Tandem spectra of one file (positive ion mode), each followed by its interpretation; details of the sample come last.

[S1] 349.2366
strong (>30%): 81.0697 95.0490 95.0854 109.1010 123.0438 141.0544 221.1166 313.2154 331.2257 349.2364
Ion formula C21H33O4+; adduct and structure open. Likely class: Prenol lipids. (p = 1.00). RT = 5.8 min.
Peaks:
- 349.2364: C21H33O4+ precursor
- 331.2257: C21H31O3+ (H2O lost)
- 313.2154: C21H29O2+ (2 H2O lost)
- 221.1166: C13H17O3+
- 141.0544: C7H9O3+
- 123.0438: C7H7O2+
- 109.1010: C8H13+
- 95.0854: C7H11+
- 95.0490: C6H7O+
- 81.0697: C6H9+

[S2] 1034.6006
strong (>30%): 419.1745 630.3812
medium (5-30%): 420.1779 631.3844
Not annotated. RT = 5.8 min

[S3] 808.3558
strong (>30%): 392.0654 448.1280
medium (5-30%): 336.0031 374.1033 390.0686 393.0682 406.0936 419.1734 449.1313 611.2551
Not annotated. RT = 5.9 min

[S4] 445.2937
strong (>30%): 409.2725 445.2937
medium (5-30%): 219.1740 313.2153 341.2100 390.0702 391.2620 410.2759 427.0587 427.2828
Ion formula C27H41O5+; adduct and structure open. (p = 1.00). RT = 5.9 min.
Peaks:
- 445.2937: C27H41O5+ precursor
- 427.2828: C27H39O4+ (H2O lost)
- 409.2725: C27H37O3+ (2 H2O lost)
- 391.2620: C27H35O2+ (3 H2O lost)
- 341.2100: C22H29O3+
- 313.2153: C21H29O2+
- 219.1740: C15H23O+

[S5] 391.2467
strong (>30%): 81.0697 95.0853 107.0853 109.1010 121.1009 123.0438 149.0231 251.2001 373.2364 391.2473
Ion formula C23H35O5+; adduct and structure open. Likely class: Prenol lipids. (p = 1.00). RT = 5.9 min.
Peaks:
- 391.2473: C23H35O5+ precursor
- 373.2364: C23H33O4+ (H2O lost)
- 251.2001: C16H27O2+
- 149.0231: C8H5O3+
- 123.0438: C7H7O2+
- 109.1010: C8H13+
- 107.0853: C8H11+
- 95.0853: C7H11+
- 81.0697: C6H9+

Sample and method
Organism: Alternaria
Acquired on: Q Exactive
Extract: ethyl acetate
Method: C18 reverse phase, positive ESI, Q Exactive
Time: 3 weeks
Material: fungal culture extract
Study: Chemical and Genetic Fungal Diversity
Keywords: LCMS, ALTERNARIA
